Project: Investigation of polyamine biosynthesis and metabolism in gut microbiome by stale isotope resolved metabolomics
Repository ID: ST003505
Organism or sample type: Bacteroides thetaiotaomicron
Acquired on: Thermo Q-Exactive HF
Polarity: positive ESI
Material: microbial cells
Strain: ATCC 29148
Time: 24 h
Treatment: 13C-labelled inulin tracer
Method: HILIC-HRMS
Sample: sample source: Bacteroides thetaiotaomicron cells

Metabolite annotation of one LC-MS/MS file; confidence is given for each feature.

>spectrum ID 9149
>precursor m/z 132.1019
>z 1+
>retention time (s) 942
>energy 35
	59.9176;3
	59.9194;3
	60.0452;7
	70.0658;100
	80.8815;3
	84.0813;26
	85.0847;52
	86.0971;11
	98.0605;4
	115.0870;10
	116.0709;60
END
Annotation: Ion C6H14NO2+, likely [M+H]+ of C6H13NO2; structure open.
Peak formulas, by exact mass: 60.0452 C2H6NO+; 70.0658 C4H8N+; 84.0813 C5H10N+; 86.0971 C5H12N+; 116.0709 C5H10NO2+
Possible structures for C6H13NO2 [M+H]+ (probability): Leucine, CC(C)CC(N)C(=O)O, p=22%; Isoleucine, CCC(C)C(N)C(=O)O, p=6%; N-Methylvaline, CNC(C(=O)O)C(C)C, p=3%; other, p=69%

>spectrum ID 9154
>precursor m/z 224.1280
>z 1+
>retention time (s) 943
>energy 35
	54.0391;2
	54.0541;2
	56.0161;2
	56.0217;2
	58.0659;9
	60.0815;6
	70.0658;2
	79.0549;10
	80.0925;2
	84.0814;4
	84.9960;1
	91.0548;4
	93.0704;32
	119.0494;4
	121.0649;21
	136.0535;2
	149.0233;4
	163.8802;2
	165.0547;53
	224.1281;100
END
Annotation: The ion is C12H18NO3+.
Peak formulas, by exact mass: 58.0659 C3H8N+; 60.0815 C3H10N+; 79.0549 C6H7+; 84.0814 C5H10N+; 91.0548 C7H7+; 93.0704 C7H9+; 119.0494 C8H7O+; 121.0649 C8H9O+; 165.0547 C9H9O3+; 224.1281 C12H18NO3+ precursor
Possible structures for C12H18NO3 [M]+ (probability): tyrosine betaine, C[N+](C)(C)C(Cc1ccc(O)cc1)C(=O)O, p=10%; C[N+](C)(C)CC(OC(=O)O)c1ccccc1 (in silico), p=5%; other, p=85%

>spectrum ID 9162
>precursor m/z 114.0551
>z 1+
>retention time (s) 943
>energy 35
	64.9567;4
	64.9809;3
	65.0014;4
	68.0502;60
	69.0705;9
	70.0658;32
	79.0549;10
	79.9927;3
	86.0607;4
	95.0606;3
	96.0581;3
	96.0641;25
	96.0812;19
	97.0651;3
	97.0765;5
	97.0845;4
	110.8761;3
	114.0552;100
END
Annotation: Ion C5H8NO2+, likely [M+H]+ of C5H7NO2; structure open. Class: Carboxylic acids and derivatives.
Peak formulas, by exact mass: 65.0014 C4HO+; 68.0502 C4H6N+; 70.0658 C4H8N+; 86.0607 C4H8NO+; 114.0552 C5H8NO2+ precursor
Possible structures for C5H7NO2 [M+H]+ (probability): 3,4-Dihydro-2H-pyrrole-5-carboxylic acid, O=C(O)C1=NCCC1, p=25%; other, p=75%

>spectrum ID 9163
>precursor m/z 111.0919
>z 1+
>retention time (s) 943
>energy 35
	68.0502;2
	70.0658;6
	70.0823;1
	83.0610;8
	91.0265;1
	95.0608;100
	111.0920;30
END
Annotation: The ion is C6H11N2+.
Peak formulas, by exact mass: 70.0658 C4H8N+; 83.0610 C4H7N2+; 95.0608 C5H7N2+; 111.0920 C6H11N2+ precursor

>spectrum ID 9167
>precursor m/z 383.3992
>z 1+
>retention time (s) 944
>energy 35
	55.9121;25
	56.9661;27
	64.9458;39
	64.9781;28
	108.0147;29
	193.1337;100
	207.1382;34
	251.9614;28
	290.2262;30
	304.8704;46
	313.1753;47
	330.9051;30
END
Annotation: Not annotated.

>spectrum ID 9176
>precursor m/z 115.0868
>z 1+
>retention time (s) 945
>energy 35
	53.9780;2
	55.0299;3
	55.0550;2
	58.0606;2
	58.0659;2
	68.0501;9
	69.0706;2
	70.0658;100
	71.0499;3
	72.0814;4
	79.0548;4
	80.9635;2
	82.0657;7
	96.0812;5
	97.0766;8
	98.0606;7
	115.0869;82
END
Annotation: The ion is C5H11N2O+.
Peak formulas, by exact mass: 68.0501 C4H6N+; 70.0658 C4H8N+; 72.0814 C4H10N+; 97.0766 C5H9N2+; 98.0606 C5H8NO+; 115.0869 C5H11N2O+ precursor
Possible structures (probability): 3-aminopiperidin-2-one, NC1CCCNC1=O as [M+H]+, p=19%; Ornithine, NCCCC(N)C(=O)O as [M+H-H2O]+, p=5%; prolinamide, NC(=O)C1CCCN1 as [M+H]+, p=3%; other, p=73%

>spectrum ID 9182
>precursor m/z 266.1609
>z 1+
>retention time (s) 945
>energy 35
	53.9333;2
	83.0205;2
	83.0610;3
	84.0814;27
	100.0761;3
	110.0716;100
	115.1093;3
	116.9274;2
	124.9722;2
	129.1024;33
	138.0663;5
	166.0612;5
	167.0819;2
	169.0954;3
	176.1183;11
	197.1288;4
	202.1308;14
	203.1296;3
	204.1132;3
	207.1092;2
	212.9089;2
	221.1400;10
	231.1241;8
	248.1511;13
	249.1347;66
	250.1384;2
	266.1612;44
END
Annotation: Ion C12H20N5O2+, likely [M+H]+ of C12H19N5O2; structure open.
Peak formulas, by exact mass: 84.0814 C5H10N+; 110.0716 C5H8N3+; 129.1024 C6H13N2O+; 138.0663 C6H8N3O+; 166.0612 C7H8N3O2+; 176.1183 C10H14N3+; 202.1308 C7H16N5O2+; 231.1241 C12H15N4O+; 248.1511 C12H18N5O+; 249.1347 C12H17N4O2+; 266.1612 C12H20N5O2+ precursor
Possible structures for C12H19N5O2 [M+H]+ (probability): NCCCCC1NC(=O)C(Cc2cnc[nH]2)NC1=O (in silico), p=15%; other, p=85%

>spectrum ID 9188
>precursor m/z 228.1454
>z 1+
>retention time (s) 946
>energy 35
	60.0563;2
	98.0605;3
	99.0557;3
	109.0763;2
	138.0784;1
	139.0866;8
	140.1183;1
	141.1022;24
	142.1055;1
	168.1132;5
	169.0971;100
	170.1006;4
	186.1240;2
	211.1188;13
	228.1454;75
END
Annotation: Ion C9H18N5O2+, likely [M+H]+ of C9H17N5O2; structure open.
Peak formulas, by exact mass: 139.0866 C7H11N2O+; 141.1022 C7H13N2O+; 168.1132 C8H14N3O+; 169.0971 C8H13N2O2+; 211.1188 C9H15N4O2+; 228.1454 C9H18N5O2+ precursor
Possible structures for C9H17N5O2 [M+H]+ (probability): CC1NC(=O)C(CCCNC(=N)N)NC1=O (in silico), p=15%; CCN1C(=O)NC(=O)C1CCCN=C(N)N, p=3%; other, p=82%

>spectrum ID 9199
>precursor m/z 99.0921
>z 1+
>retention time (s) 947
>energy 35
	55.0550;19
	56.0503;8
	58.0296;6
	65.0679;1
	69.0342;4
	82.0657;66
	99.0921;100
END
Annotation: The ion is C5H11N2+.
Peak formulas, by exact mass: 55.0550 C4H7+; 56.0503 C3H6N+; 82.0657 C5H8N+; 99.0921 C5H11N2+ precursor
Possible structures for C5H10N2 [M+H]+ (probability): 5-aminopentanenitrile, N#CCCCCN, p=44%; other, p=56%

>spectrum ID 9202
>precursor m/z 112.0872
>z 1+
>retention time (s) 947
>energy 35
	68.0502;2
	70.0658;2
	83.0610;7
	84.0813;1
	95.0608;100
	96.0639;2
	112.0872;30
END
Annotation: C5H9N3, seen as [M+H]+; assigned to Histamine, NCCc1c[nH]cn1.
Peak formulas, by exact mass: 83.0610 C4H7N2+; 95.0608 C5H7N2+; 112.0872 C5H10N3+ precursor
Possible structures for C5H9N3 [M+H]+ (probability): Histamine, NCCc1c[nH]cn1, p=97%; other, p=3%

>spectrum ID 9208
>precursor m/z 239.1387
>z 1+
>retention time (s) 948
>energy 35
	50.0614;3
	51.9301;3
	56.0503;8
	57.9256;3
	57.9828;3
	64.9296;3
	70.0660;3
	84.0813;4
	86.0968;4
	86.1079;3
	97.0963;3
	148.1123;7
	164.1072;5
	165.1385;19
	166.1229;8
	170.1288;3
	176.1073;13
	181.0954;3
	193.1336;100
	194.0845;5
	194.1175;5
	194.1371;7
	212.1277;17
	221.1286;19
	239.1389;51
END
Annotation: The ion is C12H19N2O3+.
Peak formulas, by exact mass: 56.0503 C3H6N+; 148.1123 C10H14N+; 164.1072 C10H14NO+; 165.1385 C10H17N2+; 166.1229 C10H16NO+; 176.1073 C11H14NO+; 193.1336 C11H17N2O+; 194.1175 C11H16NO2+; 212.1277 C11H18NO3+; 221.1286 C12H17N2O2+; 239.1389 C12H19N2O3+ precursor
Possible structures for C12H18N2O3 [M+H]+ (probability): O=C(O)C1C2CNCC(C2)C2CCCC(=O)N21, p=4%; 2-amino-6-(2-formyl-5-methylpyrrol-1-yl)hexanoic acid, Cc1ccc(C=O)n1CCCCC(N)C(=O)O (in silico), p=4%; O=C(O)C1CC2(CN1)CC1(CCCC1)NC2=O, p=3%; other, p=89%

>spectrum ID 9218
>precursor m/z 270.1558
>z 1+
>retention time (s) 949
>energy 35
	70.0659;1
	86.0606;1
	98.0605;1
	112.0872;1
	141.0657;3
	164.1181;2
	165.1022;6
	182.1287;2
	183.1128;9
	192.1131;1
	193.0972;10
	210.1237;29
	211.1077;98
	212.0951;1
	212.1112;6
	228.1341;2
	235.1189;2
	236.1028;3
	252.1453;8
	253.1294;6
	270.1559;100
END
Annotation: Ion C11H20N5O3+, likely [M+H]+ of C11H19N5O3; structure open.
Peak formulas, by exact mass: 165.1022 C9H13N2O+; 183.1128 C9H15N2O2+; 193.0972 C10H13N2O2+; 210.1237 C10H16N3O2+; 211.1077 C10H15N2O3+; 252.1453 C11H18N5O2+; 253.1294 C11H17N4O3+; 270.1559 C11H20N5O3+ precursor

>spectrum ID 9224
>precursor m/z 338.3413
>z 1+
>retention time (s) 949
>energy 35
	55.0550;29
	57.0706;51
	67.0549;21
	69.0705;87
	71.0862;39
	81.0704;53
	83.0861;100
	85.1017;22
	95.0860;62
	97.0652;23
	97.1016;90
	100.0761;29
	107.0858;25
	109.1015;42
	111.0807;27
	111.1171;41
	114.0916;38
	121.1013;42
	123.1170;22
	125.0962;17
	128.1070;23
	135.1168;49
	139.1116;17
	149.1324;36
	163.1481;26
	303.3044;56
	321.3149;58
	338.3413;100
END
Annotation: The ion is C22H44NO+.
Peak formulas, by exact mass: 55.0550 C4H7+; 57.0706 C4H9+; 67.0549 C5H7+; 69.0705 C5H9+; 71.0862 C5H11+; 81.0704 C6H9+; 83.0861 C6H11+; 85.1017 C6H13+; 95.0860 C7H11+; 97.0652 C6H9O+; 97.1016 C7H13+; 100.0761 C5H10NO+; 107.0858 C8H11+; 109.1015 C8H13+; 111.0807 C7H11O+; 111.1171 C8H15+; 114.0916 C6H12NO+; 121.1013 C9H13+; 123.1170 C9H15+; 125.0962 C8H13O+; 128.1070 C7H14NO+; 135.1168 C10H15+; 139.1116 C9H15O+; 149.1324 C11H17+; 163.1481 C12H19+; 303.3044 C22H39+; 338.3413 C22H44NO+ precursor

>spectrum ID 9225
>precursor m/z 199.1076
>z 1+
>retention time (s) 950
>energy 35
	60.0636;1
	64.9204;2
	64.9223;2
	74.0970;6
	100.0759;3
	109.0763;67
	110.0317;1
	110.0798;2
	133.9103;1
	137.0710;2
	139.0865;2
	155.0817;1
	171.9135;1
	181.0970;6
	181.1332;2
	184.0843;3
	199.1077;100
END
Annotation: The ion is C9H15N2O3+.
Peak formulas, by exact mass: 74.0970 C4H12N+; 100.0759 C5H10NO+; 109.0763 C6H9N2+; 181.0970 C9H13N2O2+; 199.1077 C9H15N2O3+ precursor

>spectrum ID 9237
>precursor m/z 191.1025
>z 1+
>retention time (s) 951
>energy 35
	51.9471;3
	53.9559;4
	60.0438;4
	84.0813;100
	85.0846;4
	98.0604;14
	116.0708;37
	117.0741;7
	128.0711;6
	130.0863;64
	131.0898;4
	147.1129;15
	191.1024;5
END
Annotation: The ion is C7H15N2O4+.
Peak formulas, by exact mass: 84.0813 C5H10N+; 98.0604 C5H8NO+; 116.0708 C5H10NO2+; 128.0711 C6H10NO2+; 130.0863 C6H12NO2+; 147.1129 C6H15N2O2+; 191.1024 C7H15N2O4+ precursor
Possible structures for C7H14N2O4 [M+H]+ (probability): 6-amino-2-(carboxyamino)hexanoic acid, NCCCCC(NC(=O)O)C(=O)O, p=24%; Lysine Nz-Carboxylic Acid, NC(CCCCNC(=O)O)C(=O)O, p=13%; other, p=63%

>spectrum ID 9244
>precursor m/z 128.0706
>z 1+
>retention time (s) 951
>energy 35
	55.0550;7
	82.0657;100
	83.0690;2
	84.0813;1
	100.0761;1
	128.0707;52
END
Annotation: The ion is C6H10NO2+.
Peak formulas, by exact mass: 55.0550 C4H7+; 82.0657 C5H8N+; 128.0707 C6H10NO2+ precursor
Possible structures (probability): O=C(O)C1=NCCCC1 as [M+H]+, p=17%; Isoguvacine, O=C(O)C1=CCNCC1 as [M+H]+, p=7%; O=C(O)C1CCC(O)CN1 as [M+H-H2O]+, p=4%; 4-Methylene-proline, C=C1CNC(C(=O)O)C1 as [M+H]+, p=4%; other, p=68%

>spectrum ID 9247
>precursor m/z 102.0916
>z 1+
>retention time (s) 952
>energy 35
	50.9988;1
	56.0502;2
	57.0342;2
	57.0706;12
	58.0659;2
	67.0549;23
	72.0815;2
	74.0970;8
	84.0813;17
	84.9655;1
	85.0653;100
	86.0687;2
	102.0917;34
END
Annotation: The ion is C5H12NO+. May be an in-source fragment.
Peak formulas, by exact mass: 57.0706 C4H9+; 67.0549 C5H7+; 74.0970 C4H12N+; 84.0813 C5H10N+; 85.0653 C5H9O+; 102.0917 C5H12NO+ precursor

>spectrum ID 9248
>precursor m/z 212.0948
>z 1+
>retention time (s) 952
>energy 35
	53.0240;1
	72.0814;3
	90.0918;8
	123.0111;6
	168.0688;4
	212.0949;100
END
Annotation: The ion is C7H18NO4S+.
Peak formulas, by exact mass: 72.0814 C4H10N+; 90.0918 C4H12NO+; 123.0111 C3H7O3S+; 168.0688 C5H14NO3S+; 212.0949 C7H18NO4S+ precursor

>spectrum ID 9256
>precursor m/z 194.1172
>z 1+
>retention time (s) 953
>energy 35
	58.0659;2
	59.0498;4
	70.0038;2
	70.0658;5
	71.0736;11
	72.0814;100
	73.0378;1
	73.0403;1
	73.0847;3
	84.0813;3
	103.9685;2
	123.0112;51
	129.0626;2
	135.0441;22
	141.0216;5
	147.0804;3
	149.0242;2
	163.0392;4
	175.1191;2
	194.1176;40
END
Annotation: The ion is C11H16NO2+.
Peak formulas, by exact mass: 59.0498 C3H7O+; 70.0658 C4H8N+; 72.0814 C4H10N+; 135.0441 C8H7O2+; 194.1176 C11H16NO2+ precursor

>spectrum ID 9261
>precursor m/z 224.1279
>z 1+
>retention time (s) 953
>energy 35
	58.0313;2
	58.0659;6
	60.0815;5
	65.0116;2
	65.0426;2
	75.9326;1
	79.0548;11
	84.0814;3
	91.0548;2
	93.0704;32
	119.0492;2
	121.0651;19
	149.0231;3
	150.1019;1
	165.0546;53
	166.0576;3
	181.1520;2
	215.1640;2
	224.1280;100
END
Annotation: The ion is C12H18NO3+.
Peak formulas, by exact mass: 58.0659 C3H8N+; 60.0815 C3H10N+; 79.0548 C6H7+; 84.0814 C5H10N+; 91.0548 C7H7+; 93.0704 C7H9+; 119.0492 C8H7O+; 121.0651 C8H9O+; 165.0546 C9H9O3+; 224.1280 C12H18NO3+ precursor
Possible structures for C12H18NO3 [M]+ (probability): tyrosine betaine, C[N+](C)(C)C(Cc1ccc(O)cc1)C(=O)O, p=10%; C[N+](C)(C)CC(OC(=O)O)c1ccccc1 (in silico), p=5%; other, p=85%

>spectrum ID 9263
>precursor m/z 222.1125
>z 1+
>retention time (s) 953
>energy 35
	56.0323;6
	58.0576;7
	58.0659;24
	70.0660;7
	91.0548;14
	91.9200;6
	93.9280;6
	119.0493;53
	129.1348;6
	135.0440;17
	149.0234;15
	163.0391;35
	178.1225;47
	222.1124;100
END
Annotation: The ion is C12H16NO3+.
Peak formulas, by exact mass: 58.0659 C3H8N+; 70.0660 C4H8N+; 91.0548 C7H7+; 119.0493 C8H7O+; 135.0440 C8H7O2+; 149.0234 C8H5O3+; 163.0391 C9H7O3+; 178.1225 C11H16NO+; 222.1124 C12H16NO3+ precursor
Possible structures for C12H16NO3 [M]+ (probability): C[N+](C)(C)CC(=O)c1ccc(C(=O)O)cc1 (in silico), p=9%; C[N+](C)(C)C(C(=O)O)C(=O)c1ccccc1 (in silico), p=7%; other, p=84%

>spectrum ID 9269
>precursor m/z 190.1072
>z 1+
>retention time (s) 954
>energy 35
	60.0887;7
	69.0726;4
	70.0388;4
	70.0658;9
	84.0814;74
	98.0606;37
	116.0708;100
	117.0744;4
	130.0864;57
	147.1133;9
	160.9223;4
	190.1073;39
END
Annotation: The ion is C8H16NO4+. Class: Carboxylic acids and derivatives.
Peak formulas, by exact mass: 70.0658 C4H8N+; 84.0814 C5H10N+; 98.0606 C5H8NO+; 116.0708 C5H10NO2+; 130.0864 C6H12NO2+; 190.1073 C8H16NO4+ precursor
